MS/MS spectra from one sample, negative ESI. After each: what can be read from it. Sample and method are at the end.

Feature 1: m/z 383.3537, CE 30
High: 337.348 [C23H45O- (loss of CH2O2)]; 383.353 [precursor]
Low: 120.951; 260.166; 293.713; 321.352; 365.343
Identity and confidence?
The ion is C24H47O3-. Likely class: Fatty Acyls. RT 10.6 min.

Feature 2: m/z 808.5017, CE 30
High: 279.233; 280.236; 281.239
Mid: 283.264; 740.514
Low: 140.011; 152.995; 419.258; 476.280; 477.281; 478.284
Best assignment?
No annotation. RT 10.4 min.

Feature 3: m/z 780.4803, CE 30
High: 255.233 [C16H31O2-]; 277.217 [C18H29O2-]
Mid: 279.233 [C18H31O2-]; 712.493
Low: 140.012; 196.038; 253.218; 452.278
Which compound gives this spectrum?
Lipid PE 34:3 (C39H72NO8P, [M-H+HCOONa]-); chains and positions are not fixed. This ion alone may not settle the call. RT 10.4 min.

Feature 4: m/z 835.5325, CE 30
High: 241.012 [C6H10O8P-]; 255.233 [C16H31O2-]; 281.249 [C18H33O2-]; 391.225; 553.279 [C25H46O11P-]; 835.535 [precursor]
Mid: 152.996 [C3H6O5P-]; 223.001 [C6H8O7P-]; 283.264 [C18H35O2-]; 297.038 [C9H14O9P-]; 571.290 [C25H48O12P-]; 579.297 [C27H48O11P-]
Low: 130.092; 144.845; 208.198; 260.107; 279.106; 376.136; 402.193; 446.517; 521.449; 759.489
What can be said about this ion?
PI 16:0_18:1, C43H81O13P, [M-H]-; phosphatidylinositol by its class-specific fragments. Double-bond positions are not determined. RT 10.5 min.

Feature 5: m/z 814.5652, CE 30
High: 267.233 [C17H31O2-]; 279.233 [C18H31O2-]
Mid: 112.985; 281.249 [C18H33O2-]; 754.539 [C42H77NO8P- (loss of C2H4O2)]
Low: 168.043; 224.070 [C7H15NO5P-]; 265.218; 269.249; 277.218 [C18H29O2-]; 492.310; 504.311
Which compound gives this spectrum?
Lipid: PC 17:1_18:2 (C43H80NO8P, [M+HCOO]-). RT 10.8 min.

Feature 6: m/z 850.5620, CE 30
High: 257.228 [C19H29-]; 279.233 [C18H31O2-]; 281.249 [C18H33O2-]; 301.217 [C20H29O2-]
Mid: 209.107; 230.868; 246.033; 277.217 [C18H29O2-]; 303.234 [C20H31O2-]; 314.886; 337.730; 504.476 [C33H62NO2-]; 506.326 [C25H49NO7P-]; 682.946; 742.283; 790.538 [C45H77NO8P- (loss of C2H4O2)]
Identity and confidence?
Lipid: PC 18:1_20:5 (C46H80NO8P, [M+HCOO]-). Chain lengths come from the fragments; sn-positions and double-bond positions are open. RT 10.4 min.

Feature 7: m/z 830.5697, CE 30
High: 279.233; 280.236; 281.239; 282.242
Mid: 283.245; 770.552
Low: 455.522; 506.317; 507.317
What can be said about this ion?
Unknown. RT 10.5 min.

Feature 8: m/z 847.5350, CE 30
High: 241.012 [C6H10O8P-]; 269.249 [C17H33O2-]; 279.232 [C18H31O2-]; 405.242; 567.292 [C26H48O11P-]; 847.533 [precursor]
Mid: 146.095; 152.996 [C3H6O5P-]; 162.074; 163.830; 223.002 [C6H8O7P-]; 252.217; 283.264 [C18H35O2-]; 295.228 [C18H31O3-]; 297.039; 407.241; 456.801; 481.010; 762.103; 828.809
Identity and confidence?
Fragments are those of a phosphatidylinositol. Mass fits PI 17:0_18:2, C44H81O13P, as [M-H]-. Chain lengths come from the fragments; sn-positions and double-bond positions are open. RT 10.3 min.

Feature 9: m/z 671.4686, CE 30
High: 152.996 [C3H6O5P-]; 255.233 [C16H31O2-]; 279.233 [C18H31O2-]
Mid: 78.959 [O3P-]; 118.907; 140.011; 153.951; 391.225 [C19H36O6P-]; 409.237 [C19H38O7P-]; 415.223 [C21H36O6P-]; 633.062
Annotation?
PA 16:0_18:2, C37H69O8P, [M-H]-; phosphatidic acid by its class-specific fragments. RT 10.6 min.

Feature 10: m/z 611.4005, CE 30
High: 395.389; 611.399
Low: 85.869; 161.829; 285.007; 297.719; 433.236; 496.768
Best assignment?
Unknown. RT 10.8 min.

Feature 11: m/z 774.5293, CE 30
High: 227.202 [C14H27O2-]; 279.233 [C18H31O2-]
Mid: 251.201 [C16H27O2-]; 253.217 [C16H29O2-]; 255.233 [C16H31O2-]; 714.508 [C39H73NO8P- (loss of C2H4O2)]
Low: 168.043; 224.070; 452.279 [C21H43NO7P-]; 504.309
Identity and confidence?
[M+HCOO]- of PC 14:0_18:2, C40H76NO8P (rule-based lipid annotation). Chain lengths come from the fragments; sn-positions and double-bond positions are open. RT 10.4 min.

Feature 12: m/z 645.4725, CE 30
High: 78.959; 140.012 [C6H4O4-•]; 281.249 [C18H33O2-]; 295.228 [C18H31O3-]
Mid: 277.123; 277.217 [C18H29O2-]; 577.483; 599.465 [C36H64NaO5- (loss of CH2O2)]
Low: 75.989; 131.161; 170.112; 171.102; 177.011; 183.181; 253.293; 309.931; 313.238
Which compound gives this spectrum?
The ion is C37H66NaO7-. Likely class: Fatty Acyls. This ion alone may not settle the call. RT 10.3 min.

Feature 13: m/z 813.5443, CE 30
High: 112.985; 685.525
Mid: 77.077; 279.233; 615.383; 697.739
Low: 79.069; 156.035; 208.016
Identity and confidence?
Unknown. RT 10.7 min.

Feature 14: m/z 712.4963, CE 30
High: 255.233 [C16H31O2-]; 277.217 [C18H29O2-]
Low: 140.012; 196.038; 279.233; 452.279
Which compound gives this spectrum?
Level 3: PE 16:0_18:3 | C39H72NO8P | [M-H]-. RT 10.4 min.

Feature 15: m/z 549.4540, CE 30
High: 255.233 [C16H31O2-]; 293.212 [C18H29O3-]; 311.223 [C18H31O4-]
Mid: 275.201 [C18H27O2-]; 549.453 [precursor]
Low: 143.941; 193.123; 211.134; 509.920
What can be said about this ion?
The ion is C34H61O5-. RT 10.4 min.

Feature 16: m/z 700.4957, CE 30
High: 241.217 [C15H29O2-]; 279.233 [C18H31O2-]
Low: 140.011; 265.217; 438.263 [C20H41NO7P-]
What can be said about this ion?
phosphatidylethanolamine; PE 15:0_18:2; C38H72NO8P; [M-H]-. RT 10.5 min.

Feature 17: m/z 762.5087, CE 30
High: 168.043 [C4H11NO4P-]; 257.228 [C19H29-]; 281.249 [C18H33O2-]; 301.217 [C20H29O2-]; 702.528
Mid: 78.959 [O3P-]; 140.012 [C2H7NO4P-]; 196.038 [C5H11NO5P-]; 203.180 [C15H23-]; 279.233 [C18H31O2-]; 478.293 [C23H45NO7P-]; 701.523
Low: 283.690; 762.505 [precursor]
Identity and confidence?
Fragments are those of a phosphatidylethanolamine. Mass fits PE 18:1_20:5, C43H74NO8P, as [M-H]-. Double-bond positions are not determined. RT 10.4 min.

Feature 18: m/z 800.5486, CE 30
High: 253.217 [C16H29O2-]; 255.233 [C16H31O2-]; 277.217 [C18H29O2-]; 279.233 [C18H31O2-]
Mid: 168.043 [C4H11NO4P-]; 480.310 [C23H47NO7P-]; 740.524 [C41H75NO8P- (loss of C2H4O2)]
Low: 224.069; 281.248; 478.294; 504.310
Annotation?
Fragments are those of a phosphatidylcholine. Mass fits PC 34:3, C42H78NO8P, as [M+HCOO]-. RT 10.4 min.

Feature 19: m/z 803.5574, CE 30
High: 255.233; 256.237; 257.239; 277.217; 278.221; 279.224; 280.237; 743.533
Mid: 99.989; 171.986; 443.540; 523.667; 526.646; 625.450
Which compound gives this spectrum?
Not annotated. RT 10.6 min.

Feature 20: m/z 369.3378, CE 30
High: 323.332 [C22H43O- (loss of CH2O2)]; 369.337 [precursor]
Low: 101.030; 109.984; 139.964; 197.926; 351.327
What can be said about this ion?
The ion is C23H45O3-. Likely class: Fatty Acyls. RT 10.2 min.

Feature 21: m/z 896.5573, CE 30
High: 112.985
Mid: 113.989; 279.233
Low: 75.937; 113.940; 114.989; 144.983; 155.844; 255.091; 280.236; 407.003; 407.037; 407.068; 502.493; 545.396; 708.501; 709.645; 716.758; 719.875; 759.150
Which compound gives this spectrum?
Unassigned. RT 10.6 min.

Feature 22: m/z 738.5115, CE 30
High: 279.233 [C18H31O2-]
Mid: 277.219 [C18H29O2-]; 281.248 [C18H33O2-]
Low: 140.012; 476.279
What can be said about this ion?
Head-group and chain ions give phosphatidylethanolamine: PE 18:2_18:2, C41H74NO8P, [M-H]-. Chain lengths come from the fragments; sn-positions and double-bond positions are open. RT 10.5 min.

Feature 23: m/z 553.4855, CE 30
High: 255.233 [C16H31O2-]; 297.243 [C18H33O3-]
Mid: 315.254 [C18H35O4-]
Low: 553.485 [precursor]
Best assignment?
The ion is C34H65O5-. Likely class: Fatty Acyls. RT 10.7 min.

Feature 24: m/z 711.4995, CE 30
High: 279.233 [C18H31O2-]; 281.249 [C18H33O2-]
Low: 78.959; 101.061; 110.985; 167.011; 173.953; 196.997; 336.726; 339.835; 392.446; 408.932; 408.965
Annotation?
Likely formula C40H73O8P ([M-H]-, ion C40H72O8P-). Likely class: Glycerophospholipids. RT 10.6 min.
Chance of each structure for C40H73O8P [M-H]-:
CCCCCC=CCC=CCCCCCCCC(=O)OCC(COP(=O)(O)OC)OC(=O)CCCCCCCC=CCCCCCCCC (in silico): 0.10
CCCCCC=CCC=CCCCCCCCCCC(=O)OC(COC(=O)CCCCCCCC=CCCCCCC)COP(=O)(O)OC: 0.04
CCCCCC=CCC=CCCCCCCCC(=O)OC(COC(=O)CCCCCCCC=CCCCCCCC)COP(=O)(O)OCC: 0.03
none of these: 0.83

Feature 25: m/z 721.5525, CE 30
High: 168.043 [C4H11NO4P-]; 661.528 [C36H74N2O6P- (loss of C2H4O2)]
Mid: 78.959 [O3P-]; 277.218 [C18H29O2-]
Low: 278.220; 279.233; 280.236; 380.072; 451.806
What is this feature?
SM 32:0;O2, C37H77N2O6P, [M+HCOO]-; sphingomyelin by its class-specific fragments. RT 10.3 min.

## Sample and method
Sample origin: Helicoverpa armigera
Mass spectrometer: Thermo Fusion Tribrid Orbitrap
Method: negative mode
Treatment: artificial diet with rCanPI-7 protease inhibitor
Time: late response (48 h)
Material: whole larvae
Medium: artificial diet
Sample: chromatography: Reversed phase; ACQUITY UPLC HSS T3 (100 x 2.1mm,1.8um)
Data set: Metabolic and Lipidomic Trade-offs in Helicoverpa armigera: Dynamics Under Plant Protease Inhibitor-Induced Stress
